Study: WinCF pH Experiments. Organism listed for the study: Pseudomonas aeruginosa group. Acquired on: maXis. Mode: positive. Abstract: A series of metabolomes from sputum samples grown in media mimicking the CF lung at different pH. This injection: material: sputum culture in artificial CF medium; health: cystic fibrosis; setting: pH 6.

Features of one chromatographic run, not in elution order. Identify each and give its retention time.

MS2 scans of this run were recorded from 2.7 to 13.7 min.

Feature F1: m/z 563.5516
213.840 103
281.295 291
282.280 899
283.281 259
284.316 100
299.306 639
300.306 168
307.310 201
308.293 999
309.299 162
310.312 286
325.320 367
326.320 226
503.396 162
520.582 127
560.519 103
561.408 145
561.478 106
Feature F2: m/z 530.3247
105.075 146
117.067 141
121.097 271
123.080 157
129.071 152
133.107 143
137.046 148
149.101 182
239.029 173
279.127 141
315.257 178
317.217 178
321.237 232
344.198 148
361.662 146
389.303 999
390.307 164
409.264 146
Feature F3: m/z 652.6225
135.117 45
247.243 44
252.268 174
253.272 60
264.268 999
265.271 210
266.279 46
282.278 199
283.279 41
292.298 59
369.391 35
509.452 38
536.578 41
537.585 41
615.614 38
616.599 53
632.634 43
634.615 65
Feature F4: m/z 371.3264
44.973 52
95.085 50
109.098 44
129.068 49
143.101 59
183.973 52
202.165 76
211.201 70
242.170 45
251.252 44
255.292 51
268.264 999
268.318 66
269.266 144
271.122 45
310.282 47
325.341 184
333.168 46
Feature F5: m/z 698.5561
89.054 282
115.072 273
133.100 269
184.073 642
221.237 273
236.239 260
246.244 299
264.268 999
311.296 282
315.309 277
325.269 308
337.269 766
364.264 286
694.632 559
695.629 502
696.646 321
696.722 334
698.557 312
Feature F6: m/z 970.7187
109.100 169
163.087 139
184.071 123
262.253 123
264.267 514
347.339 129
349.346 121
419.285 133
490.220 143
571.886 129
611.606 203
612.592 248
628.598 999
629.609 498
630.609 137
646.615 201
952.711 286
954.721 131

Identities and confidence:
F1 (563.5516): Composition C36H71N2O2+; not identified further. It comes off at 660 s.
Fragment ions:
325.320: C20H41N2O+
308.293: C20H38NO+
307.310: C20H39N2+
299.306: C18H39N2O+
282.280: C18H36NO+
281.295: C18H37N2+
F2 (530.3247): lysophosphatidylethanolamine; LPE 22:4; C27H48NO7P; [M+H]+. It comes off at 417 s.
Fragment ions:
389.303: C25H41O3+
344.198: C17H31NO4P+
315.257: C21H33NO+•
137.046: C7H7NO2+•
123.080: C8H11O+
F3 (652.6225): C41H82NO4+; most likely C41H81NO4 as [M+H]+. No structure assigned. Likely class: Sphingolipids. It comes off at 751 s.
Fragment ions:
634.615: C41H80NO3+ (H2O lost)
616.599: C41H78NO2+ (2 H2O lost)
536.578: C36H74NO+
292.298: C20H38N+
282.278: C18H36NO+
264.268: C18H34N+
252.268: C17H34N+
247.243: C18H31+
135.117: C10H15+
F4 (371.3264): Composition C21H43N2O3+; not identified further. It comes off at 368 s.
Fragment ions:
268.264: C17H34NO+
95.085: C7H11+
F5 (698.5561): Fragments are those of a hexosylceramide. Mass fits HexCer 18:1;O2/16:1, C40H75NO8, as [M+H]+. Double-bond positions are not determined. It comes off at 657 s.
Fragment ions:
698.557: precursor
364.264: C25H34NO+
264.268: C18H34N+
133.100: C10H13+
F6 (970.7187): C54H100NO13+; most likely C54H99NO13 as [M+H]+. No structure assigned. Likely class: Sphingolipids. It comes off at 577 s.
Fragment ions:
952.711: C54H98NO12+ (H2O lost)
646.615: C42H80NO3+
629.609: C39H81O5+
612.592: C38H78NO4+
349.346: C24H45O+
264.267: C18H34N+
262.253: C18H32N+
109.100: C8H13+
